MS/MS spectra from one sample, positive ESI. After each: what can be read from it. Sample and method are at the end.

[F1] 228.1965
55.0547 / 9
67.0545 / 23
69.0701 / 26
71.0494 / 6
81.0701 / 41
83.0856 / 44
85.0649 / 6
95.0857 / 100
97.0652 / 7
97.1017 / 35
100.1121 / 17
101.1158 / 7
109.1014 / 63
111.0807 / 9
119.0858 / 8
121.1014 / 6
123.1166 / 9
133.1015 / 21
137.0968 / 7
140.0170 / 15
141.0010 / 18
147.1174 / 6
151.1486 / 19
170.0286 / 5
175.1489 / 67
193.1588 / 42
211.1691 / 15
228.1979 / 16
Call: The ion is C13H26NO2+. Class: Fatty Acyls. It comes off at 2.2 min. Energy setting: 30.
Peaks:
  55.0547 C4H7+ (C9H19NO2 lost)
  67.0545 C5H7+ (C8H19NO2 lost)
  69.0701 C5H9+ (C8H17NO2 lost)
  71.0494 C4H7O+ (C9H19NO lost)
  81.0701 C6H9+ (C7H17NO2 lost)
  83.0856 C6H11+ (C7H15NO2 lost)
  85.0649 C5H9O+ (C8H17NO lost)
  95.0857 C7H11+ (C6H15NO2 lost)
  97.0652 C6H9O+ (C7H17NO lost)
  97.1017 C7H13+ (C6H13NO2 lost)
  100.1121 C6H14N+ (C7H12O2 lost)
  109.1014 C8H13+ (C5H13NO2 lost)
  111.0807 C7H11O+ (C6H15NO lost)
  119.0858 C9H11+ (C4H15NO2 lost)
  121.1014 C9H13+ (C4H13NO2 lost)
  123.1166 C9H15+ (C4H11NO2 lost)
  133.1015 C10H13+ (C3H13NO2 lost)
  147.1174 C11H15+ (C2H11NO2 lost)
  151.1486 C11H19+ (C2H7NO2 lost)
  175.1489 C13H19+ (2 H2O + NH3 lost)
  193.1588 C13H21O+ (H2O + NH3 lost)
  211.1691 C13H23O2+ (NH3 lost)
  228.1979 C13H26NO2+ (precursor)

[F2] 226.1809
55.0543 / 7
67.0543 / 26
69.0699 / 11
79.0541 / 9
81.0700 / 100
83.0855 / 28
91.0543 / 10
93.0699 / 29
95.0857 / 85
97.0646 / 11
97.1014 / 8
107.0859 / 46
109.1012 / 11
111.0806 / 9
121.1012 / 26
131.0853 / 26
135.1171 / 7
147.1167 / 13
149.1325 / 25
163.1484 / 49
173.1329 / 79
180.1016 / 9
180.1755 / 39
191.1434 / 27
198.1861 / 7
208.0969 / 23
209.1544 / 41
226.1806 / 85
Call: The ion is C13H24NO2+. It comes off at 2.2 min. Energy setting: 30.
Peaks:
  55.0543 C4H7+ (C9H17NO2 lost)
  67.0543 C5H7+ (C8H17NO2 lost)
  69.0699 C5H9+ (C8H15NO2 lost)
  79.0541 C6H7+ (C7H17NO2 lost)
  81.0700 C6H9+ (C7H15NO2 lost)
  83.0855 C6H11+ (C7H13NO2 lost)
  91.0543 C7H7+ (C6H17NO2 lost)
  93.0699 C7H9+ (C6H15NO2 lost)
  95.0857 C7H11+ (C6H13NO2 lost)
  97.0646 C6H9O+ (C7H15NO lost)
  97.1014 C7H13+ (C6H11NO2 lost)
  107.0859 C8H11+ (C5H13NO2 lost)
  109.1012 C8H13+ (C5H11NO2 lost)
  111.0806 C7H11O+ (C6H13NO lost)
  121.1012 C9H13+ (C4H11NO2 lost)
  131.0853 C10H11+ (C3H13NO2 lost)
  135.1171 C10H15+ (C3H9NO2 lost)
  147.1167 C11H15+ (C2H9NO2 lost)
  149.1325 C11H17+ (C2H7NO2 lost)
  163.1484 C12H19+ (CH5NO2 lost)
  173.1329 C13H17+ (2 H2O + NH3 lost)
  180.1755 C12H22N+ (CH2O2 lost)
  191.1434 C13H19O+ (H2O + NH3 lost)
  198.1861 C12H24NO+ (CO lost)
  209.1544 C13H21O2+ (NH3 lost)
  226.1806 C13H24NO2+ (precursor)

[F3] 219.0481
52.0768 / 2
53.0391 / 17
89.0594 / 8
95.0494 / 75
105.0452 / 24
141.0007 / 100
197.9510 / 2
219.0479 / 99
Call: Likely formula C12H10O2S ([M+H]+, ion C12H11O2S+). Class: Benzene and substituted derivatives. It comes off at 2.2 min. Energy setting: 30.
Peaks:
  53.0391 C4H5+ (C8H6O2S lost)
  95.0494 C6H7O+ (C6H4OS lost)
  141.0007 C6H5O2S+ (C6H6 lost)
  219.0479 C12H11O2S+ (precursor)
Possible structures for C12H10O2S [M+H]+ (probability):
  Diphenylsulfone, O=S(=O)(c1ccccc1)c1ccccc1: 0.45
  other: 0.55

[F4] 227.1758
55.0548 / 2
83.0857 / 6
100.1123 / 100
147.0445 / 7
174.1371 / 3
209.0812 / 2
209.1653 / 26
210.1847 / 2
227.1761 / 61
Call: The ion is C12H23N2O2+. It comes off at 2.2 min. Energy setting: 30.
Peaks:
  83.0857 C6H11+ (C6H12N2O2 lost)
  100.1123 C6H14N+ (C6H9NO2 lost)
  209.1653 C12H21N2O+ (H2O lost)
  227.1761 C12H23N2O2+ (precursor)

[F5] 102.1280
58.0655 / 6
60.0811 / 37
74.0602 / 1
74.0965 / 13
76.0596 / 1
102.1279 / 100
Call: The ion is C6H16N+. It comes off at 2.2 min. Energy setting: 30.
Peaks:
  58.0655 C3H8N+ (C3H8 lost)
  60.0811 C3H10N+ (C3H6 lost)
  74.0965 C4H12N+ (C2H4 lost)
  102.1279 C6H16N+ (precursor)

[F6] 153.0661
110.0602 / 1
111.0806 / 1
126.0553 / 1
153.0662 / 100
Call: Likely formula C7H8N2O2 ([M+H]+, ion C7H9N2O2+). It comes off at 2.2 min. Energy setting: 30.
Peaks:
  110.0602 C6H8NO+ (HNCO lost)
  126.0553 C6H8NO2+ (HCN lost)
  153.0662 C7H9N2O2+ (precursor)

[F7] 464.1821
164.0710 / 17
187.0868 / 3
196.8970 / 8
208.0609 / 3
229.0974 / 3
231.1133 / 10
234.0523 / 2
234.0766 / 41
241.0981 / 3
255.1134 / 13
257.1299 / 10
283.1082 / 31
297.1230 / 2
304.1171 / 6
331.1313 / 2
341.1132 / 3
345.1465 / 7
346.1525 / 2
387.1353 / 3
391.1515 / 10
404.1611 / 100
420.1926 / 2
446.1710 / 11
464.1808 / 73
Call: Likely formula C25H25N3O6 ([M+H]+, ion C25H26N3O6+). Class: Tetrapyrroles and derivatives. It comes off at 2.3 min. Energy setting: 30.
Peaks:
  164.0710 C9H10NO2+
  231.1133 C13H15N2O2+
  234.0766 C12H12NO4+
  255.1134 C15H15N2O2+
  257.1299 C15H17N2O2+
  283.1082 C16H15N2O3+ (C9H11NO3 lost)
  404.1611 C23H22N3O4+ (C2H4O2 lost)
  446.1710 C25H24N3O5+ (H2O lost)
  464.1808 C25H26N3O6+ (precursor)

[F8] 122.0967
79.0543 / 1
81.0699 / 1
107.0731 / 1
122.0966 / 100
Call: The ion is C8H12N+. It comes off at 2.2 min. Energy setting: 30.
Peaks:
  79.0543 C6H7+ (C2H5N lost)
  81.0699 C6H9+ (C2H3N lost)
  107.0731 C7H9N+•
  122.0966 C8H12N+ (precursor)

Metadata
Sample origin: Homo sapiens
Instrument: Thermo Q Exactive Plus Orbitrap
Sample: material: jejunum lumen supernatant; time: time point 16; method: HILIC, positive mode; factor: Time point 16
Data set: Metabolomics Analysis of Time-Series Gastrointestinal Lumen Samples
